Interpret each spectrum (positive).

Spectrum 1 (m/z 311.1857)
(93.0709,45) C7H9+ / (95.0860,56) C7H11+ / (107.0863,55) C8H11+
(109.1020,53) C8H13+ / (111.0445,70) C6H7O2+ / (119.0862,49) C9H11+ (C8H16O5 lost)
(145.1018,54) C11H13+ (C6H14O5 lost) / (153.0551,88) C8H9O3+ (C9H18O2 lost) / (159.1175,48) C12H15+ (C5H12O5 lost)
(181.0506,63) C9H9O4+ (C8H18O lost) / (191.1072,71) C12H15O2+ (C5H12O3 lost) / (209.1175,999) C12H17O3+ (C5H10O2 lost)
(227.1072,52) C15H15O2+ (C2H12O3 lost) / (233.1539,61) C15H21O2+ (C2H6O3 lost) / (237.1126,820) C13H17O4+ (C4H10O lost)
(255.1227,123) C13H19O5+ (C4H8 lost) / (293.1758,78) C17H25O4+ (H2O lost) / (293.2122,55)
Call: Tentative composition C17H27O5+. Confidence 0.83. RT 5.1 min.

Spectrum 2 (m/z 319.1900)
(81.0707,202) C6H9+ / (93.0706,136) C7H9+ / (95.0862,176) C7H11+
(105.0704,208) C8H9+ / (107.0860,165) C8H11+ / (109.1017,207) C8H13+
(119.0861,196) C9H11+ / (133.1016,150) C10H13+ (C9H14O4 lost) / (145.1018,157) C11H13+ (C8H14O4 lost)
(157.1018,204) C12H13+ (C7H14O4 lost) / (159.1173,183) C12H15+ (C7H12O4 lost) / (171.1175,180) C13H15+ (C6H12O4 lost)
(255.1750,161) C18H23O+ (CH2O2 + H2O lost) / (259.1705,182) C17H23O2+ (C2H4O2 lost) / (273.1854,292) C18H25O2+ (CH2O2 lost)
(301.1805,341) C19H25O3+ (H2O lost) / (301.2168,161) / (319.1904,999) precursor
Call: Composition C19H27O4+; not identified further. Confidence 1.00. RT 5.1 min.

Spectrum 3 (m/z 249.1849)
(95.0861,79) C7H11+ (C9H14O2 lost) / (107.0861,98) C8H11+ (C8H14O2 lost) / (121.1016,77) C9H13+ (C7H12O2 lost)
(133.1014,116) C10H13+ (C6H12O2 lost) / (147.1170,132) C11H15+ (C5H10O2 lost) / (157.1015,66)
(163.1485,127) C12H19+ (C4H6O2 lost) / (165.1282,67) C11H17O+ (C5H8O lost) / (173.1326,110) C13H17+ (C3H8O2 lost)
(177.1643,77) C13H21+ (C3H4O2 lost) / (189.1642,111) C14H21+ (C2H4O2 lost) / (203.1796,119) C15H23+ (CH2O2 lost)
(206.1304,82) C13H18O2+• / (207.1746,88) C14H23O+ (C2H2O lost) / (213.1641,322) C16H21+ (2 H2O lost)
(217.1590,230) C15H21O+ (CH4O lost) / (231.1748,207) C16H23O+ (H2O lost) / (249.1853,999) precursor
Call: Composition C16H25O2+; not identified further. Confidence 1.00. RT 5.7 min.

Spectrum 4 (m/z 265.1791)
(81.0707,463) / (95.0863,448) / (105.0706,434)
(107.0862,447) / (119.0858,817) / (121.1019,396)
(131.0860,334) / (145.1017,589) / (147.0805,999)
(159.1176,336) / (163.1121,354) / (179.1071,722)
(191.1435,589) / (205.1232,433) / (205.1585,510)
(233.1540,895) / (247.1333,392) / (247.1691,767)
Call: No confident match or formula. RT 5.2 min.

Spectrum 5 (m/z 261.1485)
(119.0859,100) C9H11+ (C7H10O3 lost) / (131.0859,114) C10H11+ (C6H10O3 lost) / (145.1018,147) C11H13+ (C5H8O3 lost)
(147.1171,114) C11H15+ (C5H6O3 lost) / (159.0809,121) C11H11O+ (C5H10O2 lost) / (159.1171,173) C12H15+ (C4H6O3 lost)
(173.0968,135) C12H13O+ (C4H8O2 lost) / (173.1330,121) C13H17+ (C3H4O3 lost) / (183.1174,106) C14H15+ (C2H6O3 lost)
(187.1129,143) C13H15O+ (C3H6O2 lost) / (201.0913,101) C13H13O2+ (C3H8O lost) / (201.1280,304) C14H17O+ (C2H4O2 lost)
(211.1124,112) C15H15O+ (CH6O2 lost) / (215.1432,147) C15H19O+ (CH2O2 lost) / (229.1226,999) C15H17O2+ (CH4O lost)
(243.1379,251) C16H19O2+ (H2O lost) / (243.1750,124) / (261.1491,985) precursor
Call: Composition C16H21O3+; not identified further. Confidence 1.00. RT 5.0 min.

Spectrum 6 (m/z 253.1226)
(105.0339,66) C7H5O+ (C10H12O lost) / (107.0860,35) / (109.1007,30)
(119.0861,47) C9H11+ (C8H6O2 lost) / (147.1161,33) / (175.0756,896) C11H11O2+ (C6H6 lost)
(178.0780,37) / (207.0807,114) C15H11O+ (C2H6O lost) / (220.0880,51)
(235.1120,999) C17H15O+ (H2O lost) / (235.1695,31) / (253.1227,558) precursor
Call: Ion C17H17O2+, likely [M+H]+ of C17H16O2; structure open. Confidence 0.97. RT 5.5 min.

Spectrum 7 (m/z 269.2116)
(81.0706,68) C6H9+ (C10H20O3 lost) / (83.0863,999) C6H11+ (C10H18O3 lost) / (93.0705,240) C7H9+ (C9H20O3 lost)
(95.0860,53) C7H11+ (C9H18O3 lost) / (105.0703,62) C8H9+ (C8H20O3 lost) / (107.0861,109) C8H11+ (C8H18O3 lost)
(109.1017,187) C8H13+ (C8H16O3 lost) / (121.1016,88) C9H13+ (C7H16O3 lost) / (123.1172,74) C9H15+ (C7H14O3 lost)
(125.0962,63) C8H13O+ (C8H16O2 lost) / (133.1014,480) C10H13+ (C6H16O3 lost) / (149.0963,80)
(151.1120,590) C10H15O+ (C6H14O2 lost) / (153.0912,56) C9H13O2+ (C7H16O lost) / (169.1226,303) C10H17O2+ (C6H12O lost)
(187.1332,205) C10H19O3+ (C6H10 lost) / (195.1022,47) / (269.2117,97) precursor
Call: Composition C16H29O3+; not identified further. Confidence 0.99. RT 5.1 min.

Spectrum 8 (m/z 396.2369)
(157.1019,60) C12H13+ / (185.1333,78) C14H17+ / (199.1485,68) C15H19+ (C6H15NO6 lost)
(241.1601,82) / (243.1390,88) / (243.1760,75) C17H23O+ (C4H11NO5 lost)
(245.1543,80) C16H21O2+ (C5H13NO4 lost) / (259.1704,160) C17H23O2+ (C4H11NO4 lost) / (275.1647,82) C17H23O3+ (C4H11NO3 lost)
(283.1697,103) C19H23O2+ (C2H11NO4 lost) / (285.1860,77) C19H25O2+ (C2H9NO4 lost) / (301.1801,600) C19H25O3+ (C2H9NO3 lost)
(303.1956,132) C19H27O3+ (C2H7NO3 lost) / (329.1761,66) C20H25O4+ (CH9NO2 lost) / (333.2070,110) C20H29O4+ (CH5NO2 lost)
(347.1859,999) C20H27O5+ (CH7NO lost) / (355.1883,57) / (379.2141,78) C21H31O6+ (NH3 lost)
Call: Ion C21H34NO6+, likely [M+NH4]+ of C21H30O6; structure open. Confidence 0.96. RT 5.6 min.

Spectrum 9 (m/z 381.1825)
(81.0706,38) / (95.0861,34) / (105.0343,80) C7H5O+
(107.0858,33) / (115.0757,124) C6H11O2+ / (121.1015,33)
(204.0805,53) / (232.0760,999) C16H10NO+ (C6H15NO3 lost) / (250.0864,177) C16H12NO2+ (C6H13NO2 lost)
(277.2178,57)
Call: Ion C22H25N2O4+, likely [M+NH4]+ of C22H21NO4; structure open. Likely class: Benzene and substituted derivatives. Confidence 0.96. RT 5.4 min.
Possible structures for C22H21NO4 [M+NH4]+ (probability): CCC(COC(=O)C(C#N)=C(c1ccccc1)c1ccccc1)CC(=O)O, p=0.35; N#CC(C(=O)OCCCCCC(=O)O)=C(c1ccccc1)c1ccccc1 (in silico), p=0.13; other, p=0.52

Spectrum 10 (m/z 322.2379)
(81.0707,84) C6H9+ / (86.0608,129) C4H8NO+ / (95.0497,44) C6H7O+
(95.0862,254) C7H11+ / (104.0712,195) C4H10NO2+ / (107.0861,57) C8H11+
(109.1017,229) C8H13+ / (121.1016,100) C9H13+ / (123.1172,131) C9H15+ (C10H17NO3 lost)
(130.0502,115) C5H8NO3+ (C14H24 lost) / (135.1172,96) C10H15+ (C9H17NO3 lost) / (137.0963,68) C9H13O+ (C10H19NO2 lost)
(137.1327,44) C10H17+ (C9H15NO3 lost) / (191.1798,539) C14H23+ (C5H9NO3 lost) / (201.1643,53) C15H21+ (C4H11NO3 lost)
(219.1747,234) C15H23O+ (C4H9NO2 lost) / (240.1602,54) C13H22NO3+ (C6H10 lost) / (322.2381,999) precursor
Call: Composition C19H32NO3+; not identified further. Confidence 1.00. RT 5.1 min.

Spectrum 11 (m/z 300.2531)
(81.0708,90) C6H9+ / (93.0707,82) C7H9+ / (95.0862,110) C7H11+
(97.0655,89) C6H9O+ / (97.1016,99) C7H13+ / (100.0757,47) C5H10NO+
(109.1017,471) C8H13+ (C9H21NO3 lost) / (111.1174,108) C8H15+ (C9H19NO3 lost) / (121.1017,140) C9H13+ (C8H21NO3 lost)
(127.1121,999) C8H15O+ (C9H19NO2 lost) / (139.1119,480) C9H15O+ (C8H19NO2 lost) / (155.1072,256) C9H15O2+ (C8H19NO lost)
(156.1385,821) C9H18NO+ (C8H16O2 lost) / (172.1335,326) C9H18NO2+ (C8H16O lost) / (173.1174,279) C9H17O3+ (C8H17N lost)
(174.1492,92) C9H20NO2+ (C8H14O lost) / (283.2276,237) C17H31O3+ (NH3 lost) / (300.2553,180) precursor
Call: Composition C17H34NO3+; not identified further. Confidence 0.99. RT 5.7 min.

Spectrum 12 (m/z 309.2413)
(79.0554,124) C6H7+ / (81.0705,194) C6H9+ / (93.0705,209) C7H9+
(95.0500,133) C6H7O+ / (95.0861,237) C7H11+ / (99.0811,254) C6H11O+
(105.0708,124) C8H9+ / (107.0860,192) C8H11+ / (109.1017,183) C8H13+
(119.0855,143) C9H11+ (C10H22O3 lost) / (121.1018,146) C9H13+ (C10H20O3 lost) / (133.1013,153) C10H13+ (C9H20O3 lost)
(135.1175,128) C10H15+ (C9H18O3 lost) / (147.1179,111) C11H15+ (C8H18O3 lost) / (151.1119,221) C10H15O+ (C9H18O2 lost)
(277.2165,999) C18H29O2+ (CH4O lost) / (291.1974,111) / (309.2439,357) precursor
Call: Composition C19H33O3+; not identified further. Likely class: Fatty Acyls. Confidence 1.00. RT 5.3 min.

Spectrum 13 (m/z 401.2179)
(83.0499,111) C5H7O+ / (85.0292,59) C4H5O2+ / (101.0603,419) C5H9O2+
(111.0446,863) C6H7O2+ / (129.0550,751) C6H9O3+ / (147.0655,290) C6H11O4+
(183.1020,342) C10H15O3+ / (201.1125,999) C10H17O4+ / (255.1593,63) C14H23O4+ (C6H10O4 lost)
(329.1595,32)
Call: Composition C20H33O8+; not identified further. Likely class: Carboxylic acids and derivatives. Confidence 1.00. RT 5.3 min.

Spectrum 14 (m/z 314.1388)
(81.0707,41) / (93.0707,28) / (95.0864,39)
(121.1019,25) / (138.0916,345) C8H12NO+ (C10H8O3 lost) / (149.0236,297) C8H5O3+ (C10H15NO lost)
(158.1177,24) / (166.1229,222) C10H16NO+ (C8H4O3 lost) / (239.0942,28)
(240.1022,152) C15H14NO2+ (C3H6O2 lost) / (250.0866,41) C16H12NO2+ (C2H8O2 lost) / (266.0822,37) C16H12NO3+ (C2H8O lost)
(267.0887,56) / (268.0970,226) C16H14NO3+ (C2H6O lost) / (279.2328,29)
(285.1000,84) C16H15NO4+• / (296.1284,225) C18H18NO3+ (H2O lost) / (314.1391,999) precursor
Call: Formula C18H19NO4, ion [M+H]+. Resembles 2-[4-(Diethylamino)-2-hydroxybenzoyl]benzoic acid (CCN(CC)c1ccc(C(=O)c2ccccc2C(=O)O)c(O)c1) but not peak for peak; possibly an isomer. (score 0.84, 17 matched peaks). RT 5.2 min.

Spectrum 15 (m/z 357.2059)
(81.0706,121) C6H9+ / (91.0550,89) C7H7+ / (95.0862,124) C7H11+
(107.0860,153) C8H11+ / (121.1019,103) C9H13+ / (131.0864,93) C10H11+
(133.1016,104) C10H13+ / (145.1015,135) C11H13+ / (147.0806,104) C10H11O+
(157.1017,98) C12H13+ / (283.1328,83) C18H19O3+ (C4H10O lost) / (297.1856,102) C20H25O2+ (C2H4O2 lost)
(311.1995,93) / (321.1852,83) C22H25O2+ (2 H2O lost) / (339.1578,106)
(339.1961,259) C22H27O3+ (H2O lost) / (339.2308,89) / (357.2055,999) precursor
Call: Composition C22H29O4+; not identified further. Confidence 0.99. RT 5.1 min.

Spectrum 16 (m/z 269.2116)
(81.0706,44) C6H9+ (C10H20O3 lost) / (83.0863,999) C6H11+ (C10H18O3 lost) / (91.0549,33)
(93.0706,89) C7H9+ (C9H20O3 lost) / (105.0703,33) / (107.0860,86) C8H11+ (C8H18O3 lost)
(109.1016,166) C8H13+ (C8H16O3 lost) / (123.1173,64) C9H15+ (C7H14O3 lost) / (133.1015,314) C10H13+ (C6H16O3 lost)
(151.1120,442) C10H15O+ (C6H14O2 lost) / (169.1226,270) C10H17O2+ (C6H12O lost) / (187.1331,193) C10H19O3+ (C6H10 lost)
Call: Composition C16H29O3+; not identified further. Confidence 0.99. RT 5.6 min.

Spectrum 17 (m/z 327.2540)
(81.0706,409) C6H9+ / (85.1019,516) C6H13+ / (93.0705,319) C7H9+
(95.0862,562) C7H11+ / (98.9850,218) / (103.0759,763) C5H11O2+
(107.0860,253) C8H11+ / (113.0965,339) C7H13O+ / (121.1017,835) C9H13+
(139.1121,808) C9H15O+ (C10H20O3 lost) / (147.1173,214) C11H15+ (C8H20O4 lost) / (149.0964,291) C10H13O+ (C9H22O3 lost)
(155.1069,256) C9H15O2+ (C10H20O2 lost) / (183.1385,327) C11H19O2+ (C8H16O2 lost) / (217.1434,374) C11H21O4+ (C8H14 lost)
(277.2165,999) C18H29O2+ (CH6O2 lost) / (295.2270,399) C18H31O3+ (CH4O lost) / (309.2427,394) C19H33O3+ (H2O lost)
Call: Ion C19H35O4+, likely [M+H]+ of C19H34O4; structure open. Likely class: Fatty Acyls. Confidence 0.93. RT 5.3 min.

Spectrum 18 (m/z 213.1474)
(81.0705,65) C6H9+ (C6H12O3 lost) / (83.0862,82) C6H11+ (C6H10O3 lost) / (93.0706,72) C7H9+ (C5H12O3 lost)
(94.0659,41) / (95.0863,61) C7H11+ (C5H10O3 lost) / (99.0810,77) C6H11O+ (C6H10O2 lost)
(107.0863,61) C8H11+ (C4H10O3 lost) / (109.0652,63) C7H9O+ (C5H12O2 lost) / (109.1017,52) C8H13+ (C4H8O3 lost)
(111.0811,59) C7H11O+ (C5H10O2 lost) / (127.0757,999) C7H11O2+ (C5H10O lost) / (135.1171,91) C10H15+ (C2H6O3 lost)
(139.0759,131) C8H11O2+ (C4H10O lost) / (141.0914,49) C8H13O2+ (C4H8O lost) / (153.1281,45) C10H17O+ (C2H4O2 lost)
(171.1385,50) C10H19O2+ (C2H2O lost) / (195.1383,521) C12H19O2+ (H2O lost) / (213.1491,147) precursor
Call: Ion C12H21O3+, likely [M+H]+ of C12H20O3; structure open. Confidence 0.93. RT 4.9 min.

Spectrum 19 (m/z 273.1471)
(81.0707,58) C6H9+ (C11H12O3 lost) / (93.0707,42) C7H9+ (C10H12O3 lost) / (95.0865,46) C7H11+ (C10H10O3 lost)
(109.1023,60) C8H13+ (C9H8O3 lost) / (133.1022,50) C10H13+ (C7H8O3 lost) / (157.1021,78) C12H13+ (C5H8O3 lost)
(171.1180,72) C13H15+ (C4H6O3 lost) / (173.1347,46) / (185.1335,52) C14H17+ (C3H4O3 lost)
(199.1126,68) C14H15O+ (C3H6O2 lost) / (213.0926,58) C14H13O2+ (C3H8O lost) / (213.1279,108) C15H17O+ (C2H4O2 lost)
(215.1440,45) C15H19O+ (C2H2O2 lost) / (227.1448,70) C16H19O+ (CH2O2 lost) / (231.1391,44) C15H19O2+ (C2H2O lost)
(255.1386,110) C17H19O2+ (H2O lost) / (255.1743,50) / (273.1485,999) precursor
Call: Composition C17H21O3+; not identified further. Confidence 1.00. RT 5.0 min.

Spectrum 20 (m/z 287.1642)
(81.0707,108) C6H9+ / (83.0500,354) C5H7O+ / (95.0862,106) C7H11+ (C11H12O3 lost)
(107.0862,114) C8H11+ (C10H12O3 lost) / (109.1019,107) C8H13+ (C10H10O3 lost) / (121.1019,103) C9H13+ (C9H10O3 lost)
(133.1016,112) C10H13+ (C8H10O3 lost) / (135.0811,87) C9H11O+ (C9H12O2 lost) / (137.0966,167) C9H13O+ (C9H10O2 lost)
(149.0601,914) C9H9O2+ (C9H14O lost) / (171.1179,100) C13H15+ (C5H8O3 lost) / (203.1073,216) C13H15O2+ (C5H8O lost)
(227.1437,107) C16H19O+ (C2H4O2 lost) / (241.1587,136) C17H21O+ (CH2O2 lost) / (245.1542,242) C16H21O2+ (C2H2O lost)
(269.1544,115) C18H21O2+ (H2O lost) / (269.2306,102) / (287.1649,999) precursor
Call: Composition C18H23O3+; not identified further. Confidence 1.00. RT 5.1 min.

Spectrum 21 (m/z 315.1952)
(81.0704,51) C6H9+ / (95.0859,47) C7H11+ / (105.0702,32) C8H9+
(121.1014,30) C9H13+ (C11H14O3 lost) / (123.1172,199) C9H15+ (C11H12O3 lost) / (133.1013,47) C10H13+ (C10H14O3 lost)
(135.0804,39) C9H11O+ (C11H16O2 lost) / (159.0444,60) C10H7O2+ (C10H20O lost) / (159.1166,32) C12H15+ (C8H12O3 lost)
(199.1121,32) C14H15O+ (C6H12O2 lost) / (213.1273,30) C15H17O+ (C5H10O2 lost) / (255.1375,34)
(259.0959,30) / (269.1555,57) C18H21O2+ (C2H6O lost) / (269.1897,42)
(297.1482,60) / (297.1848,77) C20H25O2+ (H2O lost) / (315.1952,999) precursor
Call: Composition C20H27O3+; not identified further. Confidence 1.00. RT 5.0 min.

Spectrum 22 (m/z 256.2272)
(81.0706,651) C6H9+ (C9H21NO2 lost) / (83.0864,478) C6H11+ (C9H19NO2 lost) / (93.0706,159) C7H9+ (C8H21NO2 lost)
(95.0861,999) C7H11+ (C8H19NO2 lost) / (97.1019,608) C7H13+ (C8H17NO2 lost) / (109.1017,507) C8H13+ (C7H17NO2 lost)
(111.1175,341) C8H15+ (C7H15NO2 lost) / (121.1018,392) C9H13+ (C6H17NO2 lost) / (123.1174,340) C9H15+ (C6H15NO2 lost)
(133.1014,202) C10H13+ (C5H17NO2 lost) / (137.1329,194) C10H17+ (C5H13NO2 lost) / (139.1120,229) C9H15O+ (C6H15NO lost)
(147.1173,315) / (151.1120,130) / (161.1329,146) C12H17+ (C3H13NO2 lost)
(203.1801,635) C15H23+ (2 H2O + NH3 lost) / (221.1903,355) C15H25O+ (H2O + NH3 lost) / (256.2274,224) precursor
Call: Composition C15H30NO2+; not identified further. Confidence 0.99. RT 5.8 min.

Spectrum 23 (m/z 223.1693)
(81.0706,345) C6H9+ (C8H14O2 lost) / (93.0705,365) C7H9+ (C7H14O2 lost) / (95.0862,721) C7H11+ (C7H12O2 lost)
(97.0653,202) C6H9O+ (C8H14O lost) / (105.0703,227) C8H9+ (C6H14O2 lost) / (107.0860,565) C8H11+ (C6H12O2 lost)
(109.1018,191) C8H13+ (C6H10O2 lost) / (121.1016,258) C9H13+ (C5H10O2 lost) / (123.0807,197) C8H11O+ (C6H12O lost)
(131.0858,267) / (145.1014,492) C11H13+ (C3H10O2 lost) / (147.1172,358) C11H15+ (C3H8O2 lost)
(149.0235,300) / (159.1170,247) C12H15+ (C2H8O2 lost) / (161.1327,224) C12H17+ (C2H6O2 lost)
(187.1484,916) C14H19+ (2 H2O lost) / (205.1590,703) C14H21O+ (H2O lost) / (223.1693,999) precursor
Call: Ion C14H23O2+, likely [M+H]+ of C14H22O2; structure open. Confidence 0.75. RT 5.2 min.

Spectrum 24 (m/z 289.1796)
(109.0652,84) C7H9O+ (C11H16O2 lost) / (109.1018,118) C8H13+ (C10H12O3 lost) / (121.1014,103) C9H13+ (C9H12O3 lost)
(145.1010,81) C11H13+ (C7H12O3 lost) / (149.0600,737) C9H9O2+ (C9H16O lost) / (149.0961,130) C10H13O+ (C8H12O2 lost)
(151.0756,92) C9H11O2+ (C9H14O lost) / (169.1225,200) C10H17O2+ (C8H8O lost) / (177.0911,95) C11H13O2+ (C7H12O lost)
(187.1121,81) C13H15O+ (C5H10O2 lost) / (189.1279,126) C13H17O+ (C5H8O2 lost) / (191.1066,229) C12H15O2+ (C6H10O lost)
(213.1279,79) C15H17O+ (C3H8O2 lost) / (229.1229,98) C15H17O2+ (C3H8O lost) / (229.1601,117) C16H21O+ (C2H4O2 lost)
(271.1346,87) / (271.1693,611) C18H23O2+ (H2O lost) / (289.1803,999) precursor
Call: Composition C18H25O3+; not identified further. Confidence 1.00. RT 5.0 min.

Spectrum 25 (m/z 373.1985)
(95.0862,104) C7H11+ / (107.0861,114) C8H11+ / (119.0863,158) C9H11+
(123.0808,127) C8H11O+ / (133.1017,98) C10H13+ / (135.0808,103) C9H11O+
(137.0965,105) C9H13O+ / (155.0710,139) C8H11O3+ / (159.1170,110) C12H15+
(171.1176,106) C13H15+ / (173.0816,263) C8H13O4+ / (309.1857,137)
(313.1803,124) C20H25O3+ (H5NaO2 lost) / (327.1981,129) / (337.1809,100)
(355.1909,231) / (355.2291,131) / (373.2001,999) precursor
Call: Ion C20H30NaO5+, likely [M+Na]+ of C20H30O5; structure open. Confidence 0.94. RT 4.9 min.

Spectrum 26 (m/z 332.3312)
(91.0549,458) C7H7+ / (93.0704,22) C7H9+ / (240.2688,277) C16H34N+ (C7H8 lost)
(308.1648,16) / (315.1967,18) / (332.3315,999) precursor
Call: Composition C23H42N+; not identified further. Likely class: Benzene and substituted derivatives. Confidence 1.00. RT 5.5 min.

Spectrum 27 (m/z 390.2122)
(83.0499,48) C5H7O+ / (101.0603,65) C5H9O2+ / (111.0446,213) C6H7O2+
(129.0549,84) C6H9O3+ / (155.0705,410) C8H11O3+ / (173.0812,999) C8H13O4+
(183.1023,43) C10H15O3+ / (227.1268,62) / (245.1389,58) C12H21O5+ (C6H11NO3 lost)
(355.1916,38) / (373.1864,922) C18H29O8+ (NH3 lost)
Call: Ion C18H32NO8+, likely [M+NH4]+ of C18H28O8; structure open. Likely class: Carboxylic acids and derivatives. Confidence 1.00. RT 4.9 min.
Possible structures for C18H28O8 [M+NH4]+ (probability): O=C1CCCCC(=O)OCCOC(=O)CCCCC(=O)OCCCCO1 (in silico), p=0.11; other, p=0.89

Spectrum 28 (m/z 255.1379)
(83.0863,267) C6H11+ (C11H8O2 lost) / (91.0550,236) C7H7+ (C10H12O2 lost) / (95.0860,193) C7H11+ (C10H8O2 lost)
(105.0339,999) C7H5O+ (C10H14O lost) / (109.1015,157) C8H13+ (C9H6O2 lost) / (115.0544,162) C9H7+ (C8H12O2 lost)
(121.1014,144) C9H13+ (C8H6O2 lost) / (135.1171,131) C10H15+ (C7H4O2 lost) / (137.0963,139) C9H13O+ (C8H6O lost)
(155.1071,478) C9H15O2+ (C8H4 lost) / (159.0807,183) C11H11O+ (C6H8O lost) / (194.1100,179) C15H14+•
(209.1326,343) C16H17+ (CH2O2 lost) / (222.1040,331) C16H14O+• / (227.1434,240) C16H19O+ (CO lost)
(237.1286,365) C17H17O+ (H2O lost) / (237.1851,121) / (255.1389,450) precursor
Call: Composition C17H19O2+; not identified further. Confidence 1.00. RT 5.6 min.

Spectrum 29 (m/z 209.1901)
(81.0705,77) C6H9+ (C8H16O lost) / (83.0863,164) C6H11+ (C8H14O lost) / (85.1019,124) C6H13+ (C8H12O lost)
(93.0705,110) C7H9+ (C7H16O lost) / (95.0862,390) C7H11+ (C7H14O lost) / (97.0655,73) C6H9O+ (C8H16 lost)
(99.0446,67) / (107.0861,276) C8H11+ (C6H14O lost) / (109.1017,192) C8H13+ (C6H12O lost)
(111.0810,138) C7H11O+ (C7H14 lost) / (121.1016,159) C9H13+ (C5H12O lost) / (125.0965,361) C8H13O+ (C6H12 lost)
(135.1172,333) C10H15+ (C4H10O lost) / (153.0916,100) / (153.1276,636) C10H17O+ (C4H8 lost)
(167.1434,113) C11H19O+ (C3H6 lost) / (191.1799,100) C14H23+ (H2O lost) / (209.1903,999) precursor
Call: Composition C14H25O+; not identified further. Confidence 1.00. RT 5.2 min.

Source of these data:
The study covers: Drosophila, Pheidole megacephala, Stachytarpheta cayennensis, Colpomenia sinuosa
Mass spectrometer: Q Exactive
Run details: material: seawater dissolved organic matter; extract: methanol (100%); latitude and longitude as deposited: 21.63 N, 158.05 W; method: C18 reverse phase, positive mode, Q Exactive
Title: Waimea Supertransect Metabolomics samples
